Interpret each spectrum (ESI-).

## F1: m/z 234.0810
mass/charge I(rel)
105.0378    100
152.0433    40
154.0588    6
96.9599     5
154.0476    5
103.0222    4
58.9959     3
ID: C9H16NO4S-; most likely C9H17NO4S as [M-H]-. No structure assigned. Likely class: Carboxylic acids and derivatives. Energy setting: 40.
Possible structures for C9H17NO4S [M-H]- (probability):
- 2-acetamido-3-(4-hydroxybutan-2-ylsulfanyl)propanoic acid, CC(=O)NC(CSC(C)CCO)C(=O)O, p=14%
- 2-acetamido-3-(3-hydroxybutylsulfanyl)propanoic acid, CC(=O)NC(CSCCC(C)O)C(=O)O, p=8%
- something else, p=78%
Peak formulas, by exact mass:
- m/z 96.9599 HO4S-
- m/z 105.0378 C4H9OS-

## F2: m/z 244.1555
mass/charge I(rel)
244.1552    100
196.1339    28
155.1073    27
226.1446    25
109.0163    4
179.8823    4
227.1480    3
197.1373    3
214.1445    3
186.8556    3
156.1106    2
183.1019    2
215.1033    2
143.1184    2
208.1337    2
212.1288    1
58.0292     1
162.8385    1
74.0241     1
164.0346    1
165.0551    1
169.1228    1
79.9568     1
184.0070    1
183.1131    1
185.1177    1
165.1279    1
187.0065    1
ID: C12H22NO4-; most likely C12H23NO4 as [M-H]-. No structure assigned. Energy setting: 25.
Peak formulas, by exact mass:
- m/z 58.0292 C2H4NO-
- m/z 74.0241 C2H4NO2-
- m/z 109.0163 C5H3NO2-•
- m/z 155.1073 C9H15O2- loss of C3H7NO2
- m/z 183.1019 C10H15O3- loss of C2H7NO
- m/z 196.1339 C11H18NO2- loss of CH4O2
- m/z 208.1337 C12H18NO2- loss of 2 H2O
- m/z 212.1288 C11H18NO3- loss of CH4O
- m/z 214.1445 C11H20NO3- loss of CH2O
- m/z 226.1446 C12H20NO3- loss of H2O
- m/z 244.1552 C12H22NO4- (precursor)

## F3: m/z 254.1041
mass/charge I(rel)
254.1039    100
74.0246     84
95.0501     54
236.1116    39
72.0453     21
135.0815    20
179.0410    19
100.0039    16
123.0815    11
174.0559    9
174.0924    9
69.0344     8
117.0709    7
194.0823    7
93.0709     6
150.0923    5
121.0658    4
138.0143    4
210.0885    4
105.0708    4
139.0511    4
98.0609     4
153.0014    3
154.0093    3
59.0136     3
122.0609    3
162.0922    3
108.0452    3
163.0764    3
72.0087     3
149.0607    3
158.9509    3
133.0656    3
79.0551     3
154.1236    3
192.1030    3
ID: Ion formula C12H16NO5-; adduct and structure open. Likely class: Carboxylic acids and derivatives. Energy setting: 25.
Peak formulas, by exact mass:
- m/z 69.0344 C4H5O-
- m/z 72.0453 C3H6NO-
- m/z 74.0246 C2H4NO2-
- m/z 93.0709 C7H9-
- m/z 95.0501 C6H7O-
- m/z 98.0609 C5H8NO-
- m/z 100.0039 C3H2NO3-
- m/z 105.0708 C8H9-
- m/z 117.0709 C9H9-
- m/z 121.0658 C8H9O-
- m/z 123.0815 C8H11O-
- m/z 135.0815 C9H11O-
- m/z 150.0923 C9H12NO-
- m/z 174.0559 C10H8NO2- loss of C2H8O3
- m/z 174.0924 C11H12NO- loss of CH4O4
- m/z 194.0823 C10H12NO3- loss of C2H4O2
- m/z 254.1039 C12H16NO5- (precursor)

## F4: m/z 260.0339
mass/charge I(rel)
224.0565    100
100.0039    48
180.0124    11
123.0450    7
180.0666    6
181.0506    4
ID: C10H11ClNO5-; most likely C10H11NO5 as [M+Cl]-. No structure assigned. Likely class: Carboxylic acids and derivatives. Energy setting: 20.
Possible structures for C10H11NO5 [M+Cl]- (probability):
- 3-Methoxy-4-hydroxyhippuric acid, COc1cc(C(=O)NCC(=O)O)ccc1O, p=17%
- something else, p=83%
Peak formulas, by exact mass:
- m/z 100.0039 C3H2NO3-
- m/z 123.0450 C7H7O2-
- m/z 180.0666 C9H10NO3- loss of CHClO2
- m/z 224.0565 C10H10NO5- loss of HCl

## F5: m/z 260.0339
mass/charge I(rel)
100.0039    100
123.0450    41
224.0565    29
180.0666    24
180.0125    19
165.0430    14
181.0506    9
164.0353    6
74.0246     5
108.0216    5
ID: C10H11ClNO5-; most likely C10H11NO5 as [M+Cl]-. No structure assigned. Likely class: Carboxylic acids and derivatives. Energy setting: 30.
Possible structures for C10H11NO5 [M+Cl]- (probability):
- 3-Methoxy-4-hydroxyhippuric acid, COc1cc(C(=O)NCC(=O)O)ccc1O, p=17%
- something else, p=83%
Peak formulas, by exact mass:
- m/z 74.0246 C2H4NO2-
- m/z 100.0039 C3H2NO3-
- m/z 108.0216 C3H7ClNO-
- m/z 123.0450 C7H7O2-
- m/z 164.0353 C8H6NO3- loss of C2H5ClO2
- m/z 165.0430 C8H7NO3-•
- m/z 180.0666 C9H10NO3- loss of CHClO2
- m/z 181.0506 C9H9O4- loss of CH2ClNO
- m/z 224.0565 C10H10NO5- loss of HCl

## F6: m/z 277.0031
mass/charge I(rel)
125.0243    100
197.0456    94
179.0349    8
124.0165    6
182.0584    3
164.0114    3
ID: C9H9O8S-; most likely C9H10O8S as [M-H]-. No structure assigned. Likely class: Organooxygen compounds. Energy setting: 40.
Possible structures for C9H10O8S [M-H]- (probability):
- CC(O)C(=O)c1cc(O)cc(O)c1OS(=O)(=O)O (in silico), p=16%
- CC(O)C(=O)c1cc(OS(=O)(=O)O)cc(O)c1O (in silico), p=3%
- something else, p=81%
Peak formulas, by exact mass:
- m/z 125.0243 C6H5O3-
- m/z 179.0349 C9H7O4- loss of H2O4S
- m/z 197.0456 C9H9O5- loss of SO3

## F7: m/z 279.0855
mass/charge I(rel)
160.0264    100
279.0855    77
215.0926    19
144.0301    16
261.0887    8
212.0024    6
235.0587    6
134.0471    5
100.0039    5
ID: C10H11N6O4-; most likely C10H12N6O4 as [M-H]-. No structure assigned. Likely class: Carboxylic acids and derivatives. Energy setting: 10.
Possible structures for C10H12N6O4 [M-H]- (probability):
- 3-hydroxy-2-(7H-purin-6-ylcarbamoylamino)butanoic acid, CC(O)C(NC(=O)Nc1ncnc2nc[nH]c12)C(=O)O, p=52%
- CC(O)C(NC(=O)Nc1ncnc2[nH]ncc12)C(=O)O, p=5%
- something else, p=43%
Peak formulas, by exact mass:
- m/z 100.0039 C3H2NO3-
- m/z 144.0301 C5H6NO4-
- m/z 235.0587 C8H7N6O3- loss of C2H4O
- m/z 279.0855 C10H11N6O4- (precursor)

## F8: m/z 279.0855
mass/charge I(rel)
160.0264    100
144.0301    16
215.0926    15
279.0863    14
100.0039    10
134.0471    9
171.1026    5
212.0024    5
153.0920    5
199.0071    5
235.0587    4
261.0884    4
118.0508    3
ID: C10H11N6O4-; most likely C10H12N6O4 as [M-H]-. No structure assigned. Likely class: Carboxylic acids and derivatives. Energy setting: 15.
Possible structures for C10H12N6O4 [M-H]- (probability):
- 3-hydroxy-2-(7H-purin-6-ylcarbamoylamino)butanoic acid, CC(O)C(NC(=O)Nc1ncnc2nc[nH]c12)C(=O)O, p=52%
- CC(O)C(NC(=O)Nc1ncnc2[nH]ncc12)C(=O)O, p=5%
- something else, p=43%
Peak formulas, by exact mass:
- m/z 100.0039 C3H2NO3-
- m/z 144.0301 C5H6NO4-
- m/z 279.0863 C10H11N6O4- (precursor)

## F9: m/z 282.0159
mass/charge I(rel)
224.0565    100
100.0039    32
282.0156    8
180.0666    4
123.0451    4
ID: Ion formula C10H10ClNNaO5-; adduct and structure open. This ion alone may not settle the call. Energy setting: 20.
Peak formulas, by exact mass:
- m/z 100.0039 C3H2NO3-
- m/z 180.0666 C9H10NO3-
- m/z 224.0565 C10H10NO5- loss of ClNa
- m/z 282.0156 C10H10ClNNaO5- (precursor)

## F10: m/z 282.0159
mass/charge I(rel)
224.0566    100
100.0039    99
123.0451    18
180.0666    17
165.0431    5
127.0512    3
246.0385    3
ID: Ion formula C10H10ClNNaO5-; adduct and structure open. This ion alone may not settle the call. Energy setting: 25.
Peak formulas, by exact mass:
- m/z 100.0039 C3H2NO3-
- m/z 123.0451 C7H7O2-
- m/z 180.0666 C9H10NO3-
- m/z 224.0566 C10H10NO5- loss of ClNa

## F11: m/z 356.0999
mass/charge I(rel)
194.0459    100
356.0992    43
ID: C15H18NO9-; most likely C15H19NO9 as [M-H]-. No structure assigned. Energy setting: 15.
Possible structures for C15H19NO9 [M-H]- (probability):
- cyclo-dopa 5-O-glucoside, O=C(O)C1Cc2cc(OC3OC(CO)C(O)C(O)C3O)c(O)cc2N1, p=9%
- HMBOA + O-Hex, COc1ccc2c(c1)OC(OC1OC(CO)C(O)C(O)C1O)C(=O)N2, p=9%
- something else, p=82%
Peak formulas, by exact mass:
- m/z 194.0459 C9H8NO4-
- m/z 356.0992 C15H18NO9- (precursor)

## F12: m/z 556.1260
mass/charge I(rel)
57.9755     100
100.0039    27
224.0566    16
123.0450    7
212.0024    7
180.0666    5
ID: Not annotated. Energy setting: 40.

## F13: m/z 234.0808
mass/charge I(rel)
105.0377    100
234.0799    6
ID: C9H16NO4S-; most likely C9H17NO4S as [M-H]-. No structure assigned. Likely class: Carboxylic acids and derivatives. Energy setting: 20.
Possible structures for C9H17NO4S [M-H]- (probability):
- 2-acetamido-3-(4-hydroxybutan-2-ylsulfanyl)propanoic acid, CC(=O)NC(CSC(C)CCO)C(=O)O, p=15%
- 2-acetamido-3-(3-hydroxybutylsulfanyl)propanoic acid, CC(=O)NC(CSCCC(C)O)C(=O)O, p=8%
- something else, p=77%
Peak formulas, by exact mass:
- m/z 105.0377 C4H9OS-
- m/z 234.0799 C9H16NO4S- (precursor)

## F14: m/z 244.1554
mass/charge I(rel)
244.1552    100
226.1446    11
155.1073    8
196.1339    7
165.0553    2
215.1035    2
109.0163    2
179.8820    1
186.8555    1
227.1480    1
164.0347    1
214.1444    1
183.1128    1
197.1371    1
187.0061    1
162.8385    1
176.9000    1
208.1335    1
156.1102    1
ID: C12H22NO4-; most likely C12H23NO4 as [M-H]-. No structure assigned. Energy setting: 20.
Peak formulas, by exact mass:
- m/z 109.0163 C5H3NO2-•
- m/z 155.1073 C9H15O2- loss of C3H7NO2
- m/z 196.1339 C11H18NO2- loss of CH4O2
- m/z 208.1335 C12H18NO2- loss of 2 H2O
- m/z 214.1444 C11H20NO3- loss of CH2O
- m/z 226.1446 C12H20NO3- loss of H2O
- m/z 244.1552 C12H22NO4- (precursor)

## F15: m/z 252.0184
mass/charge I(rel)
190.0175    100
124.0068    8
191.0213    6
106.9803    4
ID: C7H10NO7S-; most likely C7H11NO7S as [M-H]-. No structure assigned. Energy setting: 25.
Peak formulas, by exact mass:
- m/z 106.9803 C2H3O3S-
- m/z 124.0068 C2H6NO3S-
- m/z 190.0175 C6H8NO4S- loss of CH2O3

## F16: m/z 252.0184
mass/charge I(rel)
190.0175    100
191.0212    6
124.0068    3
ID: C7H10NO7S-; most likely C7H11NO7S as [M-H]-. No structure assigned. Energy setting: 20.
Peak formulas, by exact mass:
- m/z 190.0175 C6H8NO4S- loss of CH2O3

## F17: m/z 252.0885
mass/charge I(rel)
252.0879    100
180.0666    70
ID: C12H14NO5-; most likely C12H15NO5 as [M-H]-. No structure assigned. Energy setting: 10.
Possible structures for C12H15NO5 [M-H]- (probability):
- 3-(3,4-dimethoxybenzamido)propanoic acid, COc1ccc(C(=O)NCCC(=O)O)cc1OC, p=22%
- 2-(2-carboxyethylamino)-3-(4-hydroxyphenyl)propanoic acid, O=C(O)CCNC(Cc1ccc(O)cc1)C(=O)O, p=3%
- N-Lactoyl-tyrosine (N-Lac-Tyr), CC(O)C(=O)NC(Cc1ccc(O)cc1)C(=O)O, p=3%
- something else, p=72%
Peak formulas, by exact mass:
- m/z 180.0666 C9H10NO3- loss of C3H4O2
- m/z 252.0879 C12H14NO5- (precursor)

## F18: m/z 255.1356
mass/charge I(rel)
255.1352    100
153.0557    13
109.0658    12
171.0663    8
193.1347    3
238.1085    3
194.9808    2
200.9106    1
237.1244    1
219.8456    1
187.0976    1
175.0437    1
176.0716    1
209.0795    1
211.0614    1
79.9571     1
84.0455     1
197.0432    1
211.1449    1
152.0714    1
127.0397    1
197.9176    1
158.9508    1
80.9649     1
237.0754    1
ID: Ion C12H19N2O4-; neutral C12H20N2O4, RDBE 4; structure open. Energy setting: 20.
Peak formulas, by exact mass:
- m/z 84.0455 C4H6NO-
- m/z 109.0658 C7H9O-
- m/z 127.0397 C6H7O3-
- m/z 152.0714 C8H10NO2-
- m/z 153.0557 C8H9O3-
- m/z 171.0663 C8H11O4- loss of C4H8N2
- m/z 176.0716 C10H10NO2- loss of C2H9NO2
- m/z 187.0976 C9H15O4- loss of C3H4N2
- m/z 193.1347 C11H17N2O- loss of CH2O3
- m/z 211.1449 C11H19N2O2- loss of CO2
- m/z 237.1244 C12H17N2O3- loss of H2O
- m/z 238.1085 C12H16NO4- loss of NH3
- m/z 255.1352 C12H19N2O4- (precursor)

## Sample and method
Species named by the depositors: Homo sapiens
Dataset: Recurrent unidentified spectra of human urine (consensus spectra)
